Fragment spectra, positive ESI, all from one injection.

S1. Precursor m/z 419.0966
121.0286(32)[C7H5O2+] 153.0181(48)[C7H5O4+] 165.0183(22)[C8H5O4+] 287.0547(999)[C15H11O6+] 288.0581(31) 419.0971(28)[C20H19O10+ precursor]
Best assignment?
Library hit: Kaempferol-3-O-arabinoside; C20H18O10; [M+H]+; O=c1c(OC2OCC(O)C(O)C2O)c(-c2ccc(O)cc2)oc2cc(O)cc(O)c12. The isomer Juglanin (O=c1c(OC2OC(CO)C(O)C2O)c(-c2ccc(O)cc2)oc2cc(O)cc(O)c12) fits about as well. Energy setting: 27.5.

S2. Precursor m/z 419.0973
121.0286(32)[C7H5O2+] 153.0182(50)[C7H5O4+] 165.0184(20)[C8H5O4+] 287.0549(999)[C15H11O6+] 288.0581(20) 419.0969(37)[C20H19O10+ precursor]
Annotation?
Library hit: Kaempferol-3-O-arabinoside; C20H18O10; [M+H]+; O=c1c(OC2OCC(O)C(O)C2O)c(-c2ccc(O)cc2)oc2cc(O)cc(O)c12. Ambiguous: Juglanin (O=c1c(OC2OC(CO)C(O)C2O)c(-c2ccc(O)cc2)oc2cc(O)cc(O)c12) fits too. Energy setting: 27.5.

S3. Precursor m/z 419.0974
123.0442(33) 135.0442(46)[C8H7O2+] 153.0182(52)[C7H5O4+] 163.0390(125)[C9H7O3+] 287.0549(999)[C15H11O6+] 288.0591(26)
Identity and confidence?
Best ion formula, uncertain: C20H19O10+. (p = 0.89). Energy setting: 27.5.

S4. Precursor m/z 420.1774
95.0497(289)[C6H7O+] 123.0442(519)[C7H7O2+] 124.0396(475) 145.0648(321)[C10H9O+] 155.0707(267)[C8H11O3+] 167.0705(742)[C9H11O3+] 173.0598(451)[C11H9O2+] 183.0653(761)[C9H11O4+] 184.0729(257)[C9H12O4+•] 190.0626(269)[C11H10O3+•] 205.0858(427)[C12H13O3+] 217.0859(999)[C13H13O3+] 288.0583(520) 371.1490(490)[C21H23O6+ loss of CH5O2]
Which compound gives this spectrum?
Tentative: Lyoniresinol (C22H28O8, [M]+), COc1cc(C2c3c(cc(OC)c(O)c3OC)CC(CO)C2CO)cc(OC)c1O, or a close isomer. Energy setting: 27.5.

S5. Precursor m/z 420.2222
85.0290(360)[C4H5O2+] 93.0703(237)[C7H9+] 107.0859(199)[C8H11+] 121.0649(249)[C8H9O+] 121.1014(249)[C9H13+] 159.1169(320)[C12H15+] 177.1272(623)[C12H17O+] 187.1116(245)[C13H15O+] 193.1223(185)[C12H17O2+] 205.1223(688)[C13H17O2+] 223.1327(999)[C13H19O3+] 241.1433(769)[C13H21O4+] 259.1541(447)[C13H23O5+] 288.0581(332)
What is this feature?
C19H34NO9+; most likely C19H30O9 as [M+NH4]+. No structure assigned. (p = 0.97). Energy setting: 27.5.

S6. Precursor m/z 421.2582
67.0550(999)[C5H7+] 79.0549(402)[C6H7+] 81.0341(353)[C5H5O+] 81.0706(456)[C6H9+] 91.0548(544)[C7H7+] 93.0704(364)[C7H9+] 95.0497(497)[C6H7O+] 95.0860(293)[C7H11+] 105.0703(264)[C8H9+] 109.1015(512)[C8H13+] 119.0859(258)[C9H11+] 329.2110(722)[C21H29O3+ loss of C3H8O3] 403.2474(368)[C24H35O5+ loss of H2O] 421.2609(683)[C24H37O6+ precursor]
Which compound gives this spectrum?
Ion formula C24H37O6+; adduct and structure open. (p = 0.99). Energy setting: 27.5.

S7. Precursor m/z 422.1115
69.0342(26) 85.0290(63)[C4H5O2+] 97.0288(21) 115.0214(25) 143.0160(194)[C6H7O2S+] 153.0180(33) 171.0110(999)[C7H7O3S+] 260.0584(137)[C10H14NO5S+]
Annotation?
C16H24NO10S+; most likely C16H23NO10S as [M+H]+. No structure assigned. (p = 0.97). Energy setting: 27.5.

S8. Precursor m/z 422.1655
58.0660(64) 69.0343(49)[C4H5O+] 81.0341(61)[C5H5O+] 85.0290(72)[C4H5O2+] 97.0289(50)[C5H5O2+] 109.0287(57)[C6H5O2+] 127.0392(68)[C6H7O3+] 143.0342(50)[C6H7O4+] 151.0390(385)[C8H7O3+] 153.0182(999)[C7H5O4+] 171.0287(158)[C7H7O5+] 234.9894(53) 297.0601(84) 315.0706(174)
Annotation?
C17H28NO11+; most likely C17H24O11 as [M+NH4]+. No structure assigned. (p = 0.95). Energy setting: 27.5.
Structure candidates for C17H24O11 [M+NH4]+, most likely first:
- CC(O)C(C)OC1OC(COC(=O)c2cc(O)c(O)c(O)c2)C(O)C(O)C1O (in silico): 0.16
- not listed: 0.84

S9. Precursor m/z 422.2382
85.0292(177)[C4H5O2+] 93.0703(135)[C7H9+] 105.0702(277)[C8H9+] 107.0859(443)[C8H11+] 119.0856(349)[C9H11+] 133.1011(174)[C10H13+] 135.1165(187)[C10H15+] 153.0186(172)[C7H5O4+] 161.1325(985)[C12H17+] 189.1274(247)[C13H17O+] 207.1378(999)[C13H19O2+] 225.1482(358)[C13H21O3+] 244.0934(158)[C11H16O6+•] 422.2441(221)
Annotation?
Best ion formula, uncertain: C19H36NO9+. (p = 0.90). Energy setting: 27.5.

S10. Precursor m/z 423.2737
55.0551(142)[C4H7+] 67.0550(999)[C5H7+] 69.0706(116)[C5H9+] 79.0549(209)[C6H7+] 81.0705(489)[C6H9+] 83.0861(110)[C6H11+] 91.0547(170)[C7H7+] 93.0703(268)[C7H9+] 95.0860(123)[C7H11+] 107.0859(151)[C8H11+] 109.1015(569)[C8H13+] 149.1324(131)[C11H17+] 173.1172(174)[C9H17O3+] 423.2739(422)[C24H39O6+ precursor]
Which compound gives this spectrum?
Ion formula C24H39O6+; adduct and structure open. (p = 0.99). Energy setting: 27.5.

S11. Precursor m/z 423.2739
55.0551(120)[C4H7+] 67.0550(999)[C5H7+] 69.0707(110)[C5H9+] 79.0549(180)[C6H7+] 81.0706(470)[C6H9+] 83.0862(103)[C6H11+] 91.0548(146)[C7H7+] 93.0704(269)[C7H9+] 95.0860(115)[C7H11+] 107.0859(147)[C8H11+] 109.1015(577)[C8H13+] 149.1325(142)[C11H17+] 173.1175(193)[C9H17O3+] 423.2741(534)[C24H39O6+ precursor]
What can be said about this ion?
Ion formula C24H39O6+; adduct and structure open. Likely class: Fatty Acyls. (p = 0.98). Energy setting: 27.5.

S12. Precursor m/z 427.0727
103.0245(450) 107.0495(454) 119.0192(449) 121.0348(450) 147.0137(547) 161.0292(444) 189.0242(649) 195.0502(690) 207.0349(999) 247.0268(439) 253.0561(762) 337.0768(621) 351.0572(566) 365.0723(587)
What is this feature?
Not annotated. Energy setting: 27.5.

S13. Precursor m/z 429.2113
69.0342(208)[C4H5O+] 79.0548(115)[C6H7+] 81.0342(478)[C5H5O+] 81.0706(180)[C6H9+] 83.0498(114)[C5H7O+] 83.0861(137)[C6H11+] 85.0291(133)[C4H5O2+] 91.0547(153)[C7H7+] 95.0497(129)[C6H7O+] 97.0288(249)[C5H5O2+] 105.0701(134)[C8H9+] 193.1224(346)[C12H17O2+] 211.1328(522)[C12H19O3+] 429.2111(999)[C21H33O9+ precursor]
Identity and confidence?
Ion formula C21H33O9+; adduct and structure open. (p = 0.99). Energy setting: 27.5.

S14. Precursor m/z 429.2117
57.0344(203)[C3H5O+] 69.0343(372)[C4H5O+] 81.0342(972)[C5H5O+] 81.0707(193)[C6H9+] 83.0498(271)[C5H7O+] 83.0861(213)[C6H11+] 85.0291(283)[C4H5O2+] 91.0548(188)[C7H7+] 95.0496(214)[C6H7O+] 97.0289(665)[C5H5O2+] 109.0287(196)[C6H5O2+] 193.1225(642)[C12H17O2+] 211.1328(999)[C12H19O3+] 429.2139(583)[C21H33O9+ precursor]
What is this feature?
Ion formula C21H33O9+; adduct and structure open. (p = 0.99). Energy setting: 27.5.

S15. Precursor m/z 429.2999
55.0551(37) 57.0707(40)[C4H9+] 67.0550(49)[C5H7+] 69.0706(31) 81.0341(33) 81.0705(30) 95.0497(56)[C6H7O+] 110.0365(44) 111.0443(38) 123.0442(999)[C7H7O2+] 125.0598(167)[C7H9O2+] 137.0596(344)[C8H9O2+] 211.1315(31) 429.3004(950)[C27H41O4+ precursor]
Identity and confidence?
C27H41O4+; most likely C27H40O4 as [M+H]+. No structure assigned. Likely class: Phenols. (p = 0.97). Energy setting: 27.5.
Structure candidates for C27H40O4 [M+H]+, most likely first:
- bisgravillol, COc1cc(O)cc(CCCCCCCCCCCCCCc2cc(O)cc(O)c2)c1: 0.19
- Cc1c(O)cc(CCCCCCCCCCCCCCc2cc(O)cc(O)c2)cc1O: 0.05
- Oc1cc(O)cc(CCCCCCCCCCCCCCCc2cc(O)cc(O)c2)c1 (in silico): 0.04
- not listed: 0.72

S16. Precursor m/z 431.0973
153.0183(123)[C7H5O4+] 257.0445(79)[C14H9O5+] 269.0448(74)[C15H9O5+] 281.0448(65)[C16H9O5+] 285.0394(68)[C15H9O6+] 297.0392(325)[C16H9O6+] 313.0339(82)[C16H9O7+] 327.0498(999)[C17H11O7+] 335.0549(67)[C19H11O6+ loss of C2H8O4] 337.0338(72) 353.0659(91)[C19H13O7+ loss of C2H6O3] 377.0653(493)[C21H13O7+ loss of 3 H2O] 395.0757(216)[C21H15O8+ loss of 2 H2O] 399.1071(87)
Annotation?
Ion formula C21H19O10+; adduct and structure open. (p = 0.99). Energy setting: 27.5.

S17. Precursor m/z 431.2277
61.0292(569)[C2H5O2+] 67.0550(715)[C5H7+] 73.0291(324)[C3H5O2+] 79.0549(366)[C6H7+] 81.0705(999)[C6H9+] 85.0290(624)[C4H5O2+] 93.0704(673)[C7H9+] 97.0288(472)[C5H5O2+] 107.0859(381)[C8H11+] 149.1325(769)[C11H17+] 159.1169(317)[C12H15+] 195.1380(439)[C12H19O2+] 269.1747(899)[C15H25O4+] 287.0550(370)
Identity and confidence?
Ion formula C21H35O9+; adduct and structure open. (p = 0.95). Energy setting: 27.5.

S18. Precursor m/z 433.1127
73.0291(137)[C3H5O2+] 117.0335(22) 121.0288(28) 145.0283(67)[C9H5O2+] 167.0341(42)[C8H7O4+] 177.0546(140)[C10H9O3+] 179.0338(27) 287.0552(23) 301.0705(999)[C16H13O6+] 302.0734(33)
What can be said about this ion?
Ion formula C21H21O10+; adduct and structure open. (p = 1.00). Energy setting: 27.5.

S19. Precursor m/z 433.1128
121.0286(41)[C7H5O2+] 167.0339(58)[C8H7O4+] 179.0338(28) 301.0705(999)[C16H13O6+] 302.0742(27) 433.1127(54)[C21H21O10+ precursor]
What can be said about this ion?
Ion formula C21H21O10+; adduct and structure open. (p = 1.00). Energy setting: 27.5.

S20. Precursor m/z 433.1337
69.0342(24) 81.0342(22) 85.0290(62)[C4H5O2+] 97.0288(36) 99.0446(42)[C5H7O2+] 103.0394(43)[C4H7O3+] 109.0288(26) 127.0391(999)[C6H7O3+] 145.0495(37)
Which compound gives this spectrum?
C18H25O12+; most likely C18H24O12 as [M+H]+. No structure assigned. (p = 0.97). Energy setting: 27.5.
Structure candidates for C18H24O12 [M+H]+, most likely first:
- Licoagroside B, Cc1occc(=O)c1OC1OC(COC(=O)CC(C)(O)CC(=O)O)C(O)C(O)C1O: 0.30
- not listed: 0.70

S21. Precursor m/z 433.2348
67.0550(629)[C5H7+] 79.0550(390)[C6H7+] 81.0706(702)[C6H9+] 91.0547(229)[C7H7+] 93.0704(506)[C7H9+] 95.0861(470)[C7H11+] 98.9846(939)[H4O4P+] 105.0704(217)[C8H9+] 107.0859(305)[C8H11+] 109.1015(240)[C8H13+] 121.1014(221)[C9H13+] 135.1169(223)[C10H15+] 261.2213(545)[C18H29O+] 335.2580(999)[C21H35O3+ loss of H3PO4]
Best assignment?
C21H38O7P+; most likely C21H37O7P as [M+H]+. No structure assigned. Likely class: Glycerophospholipids. (p = 0.92). Energy setting: 27.5.

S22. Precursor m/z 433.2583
55.0551(302)[C4H7+] 67.0550(377)[C5H7+] 79.0549(455)[C6H7+] 81.0705(376)[C6H9+] 91.0547(410)[C7H7+] 93.0703(340)[C7H9+] 95.0496(349)[C6H7O+] 105.0702(319)[C8H9+] 107.0859(237)[C8H11+] 129.0699(237)[C10H9+] 131.0856(263)[C10H11+] 341.2109(999)[C22H29O3+ loss of C3H8O3] 415.2476(360)[C25H35O5+ loss of H2O] 433.2579(659)[C25H37O6+ precursor]
What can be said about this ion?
Ion formula C25H37O6+; adduct and structure open. (p = 1.00). Energy setting: 27.5.

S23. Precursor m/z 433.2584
55.0551(286)[C4H7+] 67.0550(386)[C5H7+] 79.0549(472)[C6H7+] 81.0705(293)[C6H9+] 91.0547(360)[C7H7+] 93.0704(325)[C7H9+] 95.0496(322)[C6H7O+] 105.0702(321)[C8H9+] 129.0699(246)[C10H9+] 131.0855(277)[C10H11+] 323.2004(231)[C22H27O2+] 341.2108(999)[C22H29O3+ loss of C3H8O3] 415.2474(360)[C25H35O5+ loss of H2O] 433.2582(651)[C25H37O6+ precursor]
What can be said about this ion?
Ion formula C25H37O6+; adduct and structure open. (p = 1.00). Energy setting: 27.5.

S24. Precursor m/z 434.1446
74.0608(169)[C3H8NO+] 102.0554(30) 111.0079(28) 116.0709(59)[C5H10NO2+] 120.0658(139)[C4H10NO3+] 123.0442(999)[C7H7O2+] 135.0443(33) 139.0390(156)[C7H7O3+] 144.0654(43)[C6H10NO3+] 147.0440(93)[C9H7O2+] 162.0763(107)[C6H12NO4+] 177.0551(31) 273.0756(325)[C15H13O5+] 303.0489(27)
Identity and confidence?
C21H24NO9+; most likely C21H23NO9 as [M+H]+. No structure assigned. (p = 0.93). Energy setting: 27.5.

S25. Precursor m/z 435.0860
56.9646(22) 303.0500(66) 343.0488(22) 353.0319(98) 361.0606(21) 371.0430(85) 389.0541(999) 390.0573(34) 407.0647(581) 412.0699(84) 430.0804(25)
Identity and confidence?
No confident match or formula. Energy setting: 27.5.

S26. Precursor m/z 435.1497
71.0499(37) 85.0291(78)[C4H5O2+] 127.0392(999)[C6H7O3+] 289.0915(41)[C12H17O8+]
Annotation?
C18H27O12+; most likely C18H26O12 as [M+H]+. No structure assigned. (p = 0.99). Energy setting: 27.5.
Structure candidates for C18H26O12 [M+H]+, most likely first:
- Cc1occc(=O)c1OC1OC(COC2OC(C)C(O)C(O)C2O)C(O)C(O)C1O (in silico): 0.10
- not listed: 0.90

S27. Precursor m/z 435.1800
67.0550(294)[C5H7+] 79.0549(146)[C6H7+] 81.0705(183)[C6H9+] 91.0548(158)[C7H7+] 93.0703(117)[C7H9+] 95.0496(173)[C6H7O+] 105.0338(999)[C7H5O+] 105.0702(86)[C8H9+] 109.1015(139)[C8H13+] 137.0596(197)[C8H9O2+] 151.0753(97)[C9H11O2+] 189.0910(99)[C12H13O2+] 285.1120(85)[C17H17O4+] 313.1425(95)[C19H21O4+]
What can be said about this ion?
C26H27O6+; most likely C26H26O6 as [M+H]+. No structure assigned. (p = 0.90). Energy setting: 27.5.

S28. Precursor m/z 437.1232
65.0393(20) 91.0548(99)[C7H7+] 95.0496(24) 111.0443(45)[C6H7O2+] 119.0493(195)[C8H7O+] 123.0442(999)[C7H7O2+] 139.0390(879)[C7H7O3+] 147.0441(625)[C9H7O2+] 151.0389(122)[C8H7O3+] 191.0343(37) 273.0759(61)[C15H13O5+]
Annotation?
C24H21O8+; most likely C24H20O8 as [M+H]+. No structure assigned. Likely class: Flavonoids. (p = 0.98). Energy setting: 27.5.
Structure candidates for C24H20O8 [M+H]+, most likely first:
- O=C(C=Cc1ccc(O)cc1)OC1Cc2c(O)cc(O)cc2OC1c1ccc(O)c(O)c1 (in silico): 0.20
- not listed: 0.80

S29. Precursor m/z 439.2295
71.0499(6)[C4H7O+] 85.0291(5)[C4H5O2+] 185.0424(10)[C6H10NaO5+] 201.0370(9)[C6H10NaO6+] 203.0540(5) 311.0738(5)[C12H16NaO8+] 327.1417(5)[C14H24NaO7+] 361.0247(11) 369.1878(24)[C17H30NaO7+ loss of C4H6O] 421.2218(6) 439.2307(999)[C21H36NaO8+ precursor]
What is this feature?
C21H36NaO8+; most likely C21H36O8 as [M+Na]+. No structure assigned. (p = 0.94). Energy setting: 27.5.

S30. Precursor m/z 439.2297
113.0211(7)[C3H6NaO3+] 185.0423(8)[C6H10NaO5+] 201.0375(6)[C6H10NaO6+] 327.1408(6)[C14H24NaO7+] 361.0219(6) 369.1890(18)[C17H30NaO7+ loss of C4H6O] 421.2189(7)[C21H34NaO7+ loss of H2O] 439.2307(999)[C21H36NaO8+ precursor]
Identity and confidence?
C21H36NaO8+; most likely C21H36O8 as [M+Na]+. No structure assigned. (p = 0.98). Energy setting: 27.5.

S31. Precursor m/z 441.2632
67.0550(166)[C5H7+] 79.0549(162)[C6H7+] 81.0705(153)[C6H9+] 129.0701(159)[C10H9+] 145.0648(944)[C10H9O+] 153.0182(529)[C7H5O4+] 171.0805(184)[C12H11O+] 179.0337(152)[C9H7O4+] 255.1381(180)[C17H19O2+] 271.0594(153)[C15H11O5+] 273.1484(375)[C17H21O3+] 349.2164(381)[C24H29O2+ loss of C3H8O3] 367.2266(631)[C24H31O3+ loss of C3H6O2] 441.2636(999)[C27H37O5+ precursor]
What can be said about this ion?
Ion formula C27H37O5+; adduct and structure open. (p = 0.93). Energy setting: 27.5.

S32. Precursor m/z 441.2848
55.0551(437)[C4H7+] 67.0550(781)[C5H7+] 69.0707(610)[C5H9+] 79.0549(311)[C6H7+] 81.0705(999)[C6H9+] 83.0862(366)[C6H11+] 93.0704(364)[C7H9+] 95.0860(783)[C7H11+] 109.1015(376)[C8H13+] 121.1013(268)[C9H13+] 153.0183(335)[C7H5O4+] 263.2370(291)[C18H31O+] 349.2365(254)[C21H33O4+ loss of C3H8O3] 441.2853(268)[C24H41O7+ precursor]
Best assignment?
Ion formula C24H41O7+; adduct and structure open. (p = 0.91). Energy setting: 27.5.

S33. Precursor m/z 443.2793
67.0550(344)[C5H7+] 79.0549(285)[C6H7+] 81.0705(287)[C6H9+] 91.0548(399)[C7H7+] 93.0704(226)[C7H9+] 105.0703(261)[C8H9+] 117.0702(238)[C9H9+] 129.0700(352)[C10H9+] 131.0856(301)[C10H11+] 143.0855(278)[C11H11+] 155.0855(193)[C12H11+] 351.2317(240)[C24H31O2+ loss of C3H8O3] 369.2424(327)[C24H33O3+ loss of C3H6O2] 443.2792(999)[C27H39O5+ precursor]
What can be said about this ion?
Ion formula C27H39O5+; adduct and structure open. (p = 1.00). Energy setting: 27.5.

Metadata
Organism listed for the study: Cheniella glauca
MS platform: Q Exactive
Project: Reference metabolome of Cheniella glauca, several tissues, redundant spectra removed
